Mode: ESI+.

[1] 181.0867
**large** 89.060 [C4H9O2+ loss of C6H4O], 107.071, 109.065 [C7H9O+ loss of C3H4O2], 121.065 [C8H9O+ loss of C2H4O2], 121.101, 123.081 [C8H11O+ loss of C2H2O2], 135.081 [C9H11O+ loss of CH2O2], 163.133, 179.107, 181.086 [precursor]
**medium** 55.055 [C4H7+ loss of C6H6O3], 91.055 [C7H7+ loss of C3H6O3], 93.070 [C7H9+ loss of C3H4O3], 101.097, 107.086 [C8H11+ loss of C2H2O3], 111.044 [C6H7O2+ loss of C4H6O], 113.964, 119.086 [C9H11+ loss of CH2O3], 120.081, 123.044 [C7H7O2+ loss of C3H6O], 133.101, 139.075 [C8H11O2+ loss of C2H2O], 149.060 [C9H9O2+ loss of CH4O], 151.075 [C9H11O2+ loss of CH2O], 153.091 [C9H13O2+ loss of CO], 163.075 [C10H11O2+ loss of H2O], 179.071, 179.086
Result: Level 4: C10H13O3+. Elutes at 5.3 min.

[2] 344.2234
**large** 344.222 [precursor]
**medium** 177.151 [C12H19N+•], 300.232 [C20H30NO+ loss of CO2]
**small** 197.096 [C14H13O+ loss of C7H17NO2], 202.159 [C14H20N+ loss of C7H10O3], 211.112 [C15H15O+ loss of C6H15NO2], 213.091 [C14H13O2+ loss of C7H17NO], 215.107 [C14H15O2+ loss of C7H15NO], 219.102 [C13H15O3+ loss of C8H15N], 225.091, 227.107 [C15H15O2+ loss of C6H15NO], 239.107, 241.086, 241.122 [C16H17O2+ loss of C5H13NO], 253.086, 255.102, 257.117 [C16H17O3+ loss of C5H13N], 265.107, 267.102, 269.116, 271.096, 271.133 [C17H19O3+ loss of C4H11N], 283.095, 283.134, 285.111, 299.126, 301.236, 309.132
Result: The ion is C21H30NO3+. (p = 0.91). Elutes at 5.2 min.

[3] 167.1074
**large** 107.050 [C7H7O+ loss of C3H8O], 107.086 [C8H11+ loss of C2H4O2], 149.096 [C10H13O+ loss of H2O], 167.107 [precursor]
**medium** 57.034 [C3H5O+ loss of C7H10O], 79.055 [C6H7+ loss of C4H8O2], 84.960, 93.070 [C7H9+ loss of C3H6O2], 95.050 [C6H7O+ loss of C4H8O], 105.070 [C8H9+ loss of C2H6O2], 109.065 [C7H9O+ loss of C3H6O], 121.101 [C9H13+ loss of CH2O2], 139.075 [C8H11O2+ loss of C2H4], 141.091 [C8H13O2+ loss of C2H2], 165.070, 165.091
**small** 81.070 [C6H9+ loss of C4H6O2], 91.055 [C7H7+ loss of C3H8O2], 95.086 [C7H11+ loss of C3H4O2], 108.053, 121.065 [C8H9O+ loss of C2H6O], 123.081 [C8H11O+ loss of C2H4O], 125.060 [C7H9O2+ loss of C3H6], 131.086 [C10H11+ loss of 2 H2O], 135.044, 137.060 [C8H9O2+ loss of C2H6], 150.100, 165.055
Result: The ion is C10H15O2+. (p = 1.00). Elutes at 5.4 min.

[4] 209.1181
**large** 149.096 [C10H13O+ loss of C2H4O2], 165.091 [C10H13O2+ loss of C2H4O], 177.091 [C11H13O2+ loss of CH4O], 193.086 [C11H13O3+ loss of CH4], 209.117 [precursor]
**medium** 93.070 [C7H9+ loss of C5H8O3], 105.070 [C8H9+ loss of C4H8O3], 107.086 [C8H11+ loss of C4H6O3], 109.065 [C7H9O+ loss of C5H8O2], 119.086 [C9H11+ loss of C3H6O3], 121.065 [C8H9O+ loss of C4H8O2], 121.101 [C9H13+ loss of C3H4O3], 123.081 [C8H11O+ loss of C4H6O2], 131.086 [C10H11+ loss of C2H6O3], 133.101 [C10H13+ loss of C2H4O3], 135.044 [C8H7O2+ loss of C4H10O], 135.081 [C9H11O+ loss of C3H6O2], 137.060 [C8H9O2+ loss of C4H8O], 147.081 [C10H11O+ loss of C2H6O2], 149.060 [C9H9O2+ loss of C3H8O], 151.076 [C9H11O2+ loss of C3H6O], 163.076 [C10H11O2+ loss of C2H6O], 163.112 [C11H15O+ loss of CH2O2], 169.086 [C9H13O3+ loss of C3H4], 177.055, 179.071 [C10H11O3+ loss of C2H6], 191.107 [C12H15O2+ loss of H2O], 207.102
Result: The ion is C12H17O3+. (p = 0.99). Elutes at 5.3 min.

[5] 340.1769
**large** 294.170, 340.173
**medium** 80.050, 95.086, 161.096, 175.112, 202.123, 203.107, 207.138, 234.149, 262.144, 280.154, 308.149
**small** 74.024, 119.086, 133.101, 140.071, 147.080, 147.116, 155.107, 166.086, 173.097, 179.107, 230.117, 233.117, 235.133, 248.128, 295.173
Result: No confident match or formula. Elutes at 5.3 min.

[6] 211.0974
**large** 151.075 [C9H11O2+ loss of C2H4O2], 165.091 [C10H13O2+ loss of CH2O2], 169.086 [C9H13O3+ loss of C2H2O], 193.086 [C11H13O3+ loss of H2O], 211.097 [precursor]
**medium** 79.055 [C6H7+ loss of C5H8O4], 105.070 [C8H9+ loss of C3H6O4], 107.086 [C8H11+ loss of C3H4O4], 109.065 [C7H9O+ loss of C4H6O3], 123.081 [C8H11O+ loss of C3H4O3], 133.065 [C9H9O+ loss of C2H6O3], 135.081 [C9H11O+ loss of C2H4O3], 137.060 [C8H9O2+ loss of C3H6O2], 137.096 [C9H13O+ loss of C2H2O3], 147.081 [C10H11O+ loss of CH2O2 + H2O], 149.060 [C9H9O2+ loss of C2H6O2], 149.096 [C10H13O+ loss of CH2O3], 150.092, 151.112, 175.076 [C11H11O2+ loss of 2 H2O], 178.086, 179.070 [C10H11O3+ loss of CH4O], 183.081, 191.107, 209.081, 209.096, 209.118, 209.133
Result: The ion is C11H15O4+. (p = 1.00). Elutes at 5.2 min.

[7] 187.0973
**large** 81.070 [C6H9+ loss of C3H6O4], 109.065 [C7H9O+ loss of C2H6O3], 141.091 [C8H13O2+ loss of CH2O2], 169.086 [C9H13O3+ loss of H2O]
**medium** 85.065 [C5H9O+ loss of C4H6O3], 91.055 [C7H7+ loss of C2H8O4], 99.081 [C6H11O+ loss of C3H4O3], 126.092, 127.076 [C7H11O2+ loss of C2H4O2], 137.060 [C8H9O2+ loss of CH6O2], 151.075 [C9H11O2+ loss of 2 H2O], 155.070 [C8H11O3+ loss of CH4O], 170.089, 185.096
**small** 79.055, 83.086, 95.050, 98.097, 110.069, 131.086, 142.094, 143.086, 153.055, 157.101, 159.081, 159.117, 185.060, 185.132
Result: Ion C9H15O4+, likely [M+H]+ of C9H14O4; structure open. (p = 0.90). Elutes at 5.2 min.

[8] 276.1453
**large** 167.070 [C9H11O3+ loss of C3H11NO3]
**medium** 168.074, 227.091 [C11H15O5+ loss of CH7NO], 241.107 [C12H17O5+ loss of H2O + NH3]
**small** 107.049 [C7H7O+ loss of C5H15NO5], 153.055, 157.101, 159.080, 171.081, 171.117, 173.096, 175.075, 187.076, 187.112, 189.091, 201.091, 203.107, 204.102, 215.071, 215.107, 217.086, 217.122, 228.095, 229.086, 229.122, 231.102, 242.111, 274.180
Result: Ion C12H22NO6+, likely [M+NH4]+ of C12H18O6; structure open. (p = 0.99). Elutes at 5.3 min.

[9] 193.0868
**large** 165.091 [C10H13O2+ loss of CO], 193.086 [precursor]
**medium** 105.070 [C8H9+ loss of C3H4O3], 119.086 [C9H11+ loss of C2H2O3], 133.065 [C9H9O+ loss of C2H4O2], 147.081 [C10H11O+ loss of CH2O2], 151.076 [C9H11O2+ loss of C2H2O], 175.076 [C11H11O2+ loss of H2O], 191.071, 191.107
**small** 91.055 [C7H7+ loss of C4H6O3], 95.050 [C6H7O+ loss of C5H6O2], 107.086 [C8H11+ loss of C3H2O3], 109.065 [C7H9O+ loss of C4H4O2], 121.065 [C8H9O+ loss of C3H4O2], 123.081 [C8H11O+ loss of C3H2O2], 131.086 [C10H11+ loss of CH2O3], 133.101, 135.081 [C9H11O+ loss of C2H2O2], 145.101, 147.117, 149.060 [C9H9O2+ loss of C2H4O], 149.096 [C10H13O+ loss of CO2], 151.112, 161.060 [C10H9O2+ loss of CH4O], 163.075 [C10H11O2+ loss of CH2O], 166.095, 191.162
Result: The ion is C11H13O3+. (p = 1.00) May be an in-source fragment of scan 4. Elutes at 5.3 min.

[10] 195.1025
**large** 135.081 [C9H11O+ loss of C2H4O2], 177.091 [C11H13O2+ loss of H2O], 195.102 [precursor]
**medium** 93.070 [C7H9+ loss of C4H6O3], 105.070 [C8H9+ loss of C3H6O3], 107.086 [C8H11+ loss of C3H4O3], 109.065 [C7H9O+ loss of C4H6O2], 119.086 [C9H11+ loss of C2H4O3], 121.065 [C8H9O+ loss of C3H6O2], 121.101 [C9H13+ loss of C2H2O3], 123.081 [C8H11O+ loss of C3H4O2], 133.065 [C9H9O+ loss of C2H6O2], 133.101 [C10H13+ loss of CH2O3], 135.044 [C8H7O2+ loss of C3H8O], 135.117, 136.076, 137.060 [C8H9O2+ loss of C3H6O], 137.096 [C9H13O+ loss of C2H2O2], 149.096 [C10H13O+ loss of CH2O2], 153.091 [C9H13O2+ loss of C2H2O], 163.075 [C10H11O2+ loss of CH4O], 164.071, 167.070 [C9H11O3+ loss of C2H4], 167.086, 179.107, 193.086, 193.101, 193.123
Result: The ion is C11H15O3+. (p = 1.00). Elutes at 5.3 min.

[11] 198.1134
**large** 124.076 [C7H10NO+ loss of C3H6O2], 198.113 [precursor]
**medium** 85.029 [C4H5O2+ loss of C6H11NO], 125.060 [C7H9O2+ loss of C3H7NO], 135.117, 138.091 [C8H12NO+ loss of C2H4O2], 141.055 [C7H9O3+ loss of C3H7N], 166.086 [C9H12NO2+ loss of CH4O], 167.070 [C9H11O3+ loss of CH5N], 179.107
**small** 93.070, 95.086, 107.086 [C8H11+ loss of C2H5NO3], 109.029, 113.060 [C6H9O2+ loss of C4H7NO], 121.065 [C8H9O+ loss of C2H7NO2], 123.081, 125.079, 133.101, 137.060 [C8H9O2+ loss of C2H7NO], 137.096 [C9H13O+ loss of CH3NO2], 139.075 [C8H11O2+ loss of C2H5NO], 143.086, 149.060, 161.096, 169.101, 171.080, 181.086 [C10H13O3+ loss of NH3]
Result: The ion is C10H16NO3+. (p = 1.00). Elutes at 5.3 min.

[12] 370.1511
**large** 175.076 [C11H11O2+ loss of C6H13NO6], 189.091 [C12H13O2+ loss of C5H11NO6], 201.091 [C13H13O2+ loss of C4H11NO6], 203.107 [C13H15O2+ loss of C4H9NO6], 217.086 [C13H13O3+ loss of C4H11NO5], 219.101 [C13H15O3+ loss of C4H9NO5], 231.102 [C14H15O3+ loss of C3H9NO5], 233.081 [C13H13O4+ loss of C4H11NO4], 245.117 [C15H17O3+ loss of C2H7NO5], 247.097 [C14H15O4+ loss of C3H9NO4], 249.112 [C14H17O4+ loss of C3H7NO4], 261.112 [C15H17O4+ loss of C2H7NO4], 273.112 [C16H17O4+ loss of CH7NO4], 277.107 [C15H17O5+ loss of C2H7NO3], 291.122 [C16H19O5+ loss of CH5NO3], 310.129 [C15H20NO6+ loss of C2H4O2], 319.116, 325.249, 335.112 [C17H19O7+ loss of H2O + NH3], 335.148, 338.123 [C16H20NO7+ loss of CH4O], 351.142, 352.138 [C17H22NO7+ loss of H2O], 353.120, 368.169, 368.204, 368.243, 370.150 [precursor]
Result: The ion is C17H24NO8+. (p = 0.99). Elutes at 5.3 min.

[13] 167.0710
**large** 107.050 [C7H7O+ loss of C2H4O2]
**medium** 109.065 [C7H9O+ loss of C2H2O2], 141.091, 167.070 [precursor]
**small** 81.071, 84.960, 95.086, 107.086, 108.053, 123.081, 125.060, 137.060, 139.075, 165.070, 165.091
Result: Ion C9H11O3+, likely [M+H]+ of C9H10O3; structure open. (p = 0.93). Elutes at 5.3 min.

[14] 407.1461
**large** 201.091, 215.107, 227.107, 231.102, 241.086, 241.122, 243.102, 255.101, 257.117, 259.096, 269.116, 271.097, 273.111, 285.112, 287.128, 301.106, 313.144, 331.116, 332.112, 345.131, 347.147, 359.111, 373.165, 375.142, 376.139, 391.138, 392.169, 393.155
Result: Unknown. Elutes at 5.3 min.

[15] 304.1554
**large** 182.118 [C10H16NO2+ loss of C7H6O2], 304.154 [precursor]
**medium** 82.066 [C5H8N+], 183.121
**small** 105.034 [C7H5O+ loss of C10H17NO3], 150.091 [C9H12NO+ loss of C8H10O3], 243.101, 302.211
Result: Ion C17H22NO4+, likely [M+H]+ of C17H21NO4; structure open. Class: Benzene and substituted derivatives. (p = 0.96). Elutes at 5.2 min.

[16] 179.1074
**large** 177.091, 179.107 [precursor]
**medium** 91.055 [C7H7+ loss of C4H8O2], 93.070 [C7H9+ loss of C4H6O2], 105.070 [C8H9+ loss of C3H6O2], 107.086 [C8H11+ loss of C3H4O2], 119.086 [C9H11+ loss of C2H4O2], 120.081, 121.065 [C8H9O+ loss of C3H6O], 131.086 [C10H11+ loss of CH4O2], 133.065 [C9H9O+ loss of C2H6O], 133.101 [C10H13+ loss of CH2O2], 135.081 [C9H11O+ loss of C2H4O], 137.060 [C8H9O2+ loss of C3H6], 151.075 [C9H11O2+ loss of C2H4], 161.096 [C11H13O+ loss of H2O]
**small** 79.055 [C6H7+ loss of C5H8O2], 95.050 [C6H7O+ loss of C5H8O], 109.065 [C7H9O+ loss of C4H6O], 117.070 [C9H9+ loss of C2H6O2], 119.049 [C8H7O+ loss of C3H8O], 123.081 [C8H11O+ loss of C3H4O], 137.096 [C9H13O+ loss of C2H2O], 149.060 [C9H9O2+ loss of C2H6], 149.096 [C10H13O+ loss of CH2O], 151.112 [C10H15O+ loss of CO], 161.060, 177.127
Result: Level 4: C11H15O2+. Elutes at 5.2 min.

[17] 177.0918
**large** 149.096 [C10H13O+ loss of CO], 177.091 [precursor]
**medium** 93.070 [C7H9+ loss of C4H4O2], 105.070 [C8H9+ loss of C3H4O2], 117.070 [C9H9+ loss of C2H4O2], 119.086 [C9H11+ loss of C2H2O2], 121.101 [C9H13+ loss of C2O2], 131.086 [C10H11+ loss of CH2O2], 133.101 [C10H13+ loss of CO2], 135.081 [C9H11O+ loss of C2H2O], 147.081 [C10H11O+ loss of CH2O], 149.023, 149.060 [C9H9O2+ loss of C2H4], 159.080 [C11H11O+ loss of H2O], 175.076, 175.112
**small** 79.055 [C6H7+ loss of C5H6O2], 81.071 [C6H9+ loss of C5H4O2], 91.055 [C7H7+ loss of C4H6O2], 107.086 [C8H11+ loss of C3H2O2], 109.065 [C7H9O+ loss of C4H4O], 119.049 [C8H7O+ loss of C3H6O], 121.065 [C8H9O+ loss of C3H4O], 129.070 [C10H9+ loss of CH4O2], 133.065 [C9H9O+ loss of C2H4O], 135.044 [C8H7O2+ loss of C3H6], 145.065 [C10H9O+ loss of CH4O], 150.099
Result: The ion is C11H13O2+. (p = 0.99). Elutes at 5.3 min.

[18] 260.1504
**large** 211.097 [C11H15O4+ loss of CH7NO]
**medium** 86.097, 146.118, 147.081 [C10H11O+ loss of C2H11NO4], 151.076 [C9H11O2+ loss of C3H11NO3], 157.101, 165.091 [C10H13O2+ loss of C2H9NO3], 169.086 [C9H13O3+ loss of C3H9NO2], 173.096, 183.102 [C10H15O3+ loss of C2H7NO2], 193.086 [C11H13O3+ loss of CH9NO2], 199.076, 199.112, 201.091, 212.100, 215.107, 229.107 [C11H17O5+ loss of CH5N], 243.123 [C12H19O5+ loss of NH3]
**small** 143.086 [C11H11+ loss of CH11NO5], 159.080 [C11H11O+ loss of CH11NO4], 171.080 [C12H11O+ loss of H11NO4], 171.117, 175.076 [C11H11O2+ loss of CH11NO3], 185.096, 187.076, 187.112, 213.091, 231.102
Result: The ion is C12H22NO5+. (p = 1.00). Elutes at 5.2 min.

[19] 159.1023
**large** 81.070 [C6H9+ loss of C2H6O3]
**medium** 99.081 [C6H11O+ loss of C2H4O2], 109.065 [C7H9O+ loss of CH6O2], 127.076 [C7H11O2+ loss of CH4O]
**small** 82.074, 131.086, 157.101
Result: The ion is C8H15O3+. (p = 1.00). Elutes at 5.2 min.

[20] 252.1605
**large** 220.133 [C13H18NO2+ loss of CH4O], 252.159 [precursor]
**medium** 191.070, 193.086 [C11H13O3+ loss of C3H9N]
**small** 119.086 [C9H11+ loss of C5H11NO3], 133.065 [C9H9O+ loss of C5H13NO2], 135.081 [C9H11O+ loss of C5H11NO2], 147.081 [C10H11O+ loss of C4H11NO2], 149.060 [C9H9O2+ loss of C5H13NO], 149.096 [C10H13O+ loss of C4H9NO2], 163.075 [C10H11O2+ loss of C4H11NO], 173.096 [C12H13O+ loss of C2H9NO2], 175.075 [C11H11O2+ loss of C3H11NO], 177.091 [C11H13O2+ loss of C3H9NO], 191.107 [C12H15O2+ loss of C2H7NO], 192.138 [C12H18NO+ loss of C2H4O2], 205.086, 205.122 [C13H17O2+ loss of CH5NO], 207.102 [C12H15O3+ loss of C2H7N], 219.065, 220.097, 221.081, 221.137, 225.091, 233.117, 236.128 [C13H18NO3+ loss of CH4], 238.071, 250.180
Result: The ion is C14H22NO3+. (p = 0.96). Elutes at 5.3 min.

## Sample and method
Listed for the study as a whole: Synechococcus, environmental samples
Instrument: Q Exactive HF-X
Preparation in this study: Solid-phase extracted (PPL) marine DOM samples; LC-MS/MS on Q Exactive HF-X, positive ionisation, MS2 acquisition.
Method: positive mode, MS2, Q Exactive HF-X
Project: DOM Interlab-LCMS 2021 - lab 18
Tags: DOM, Interlab LCMS
Accession: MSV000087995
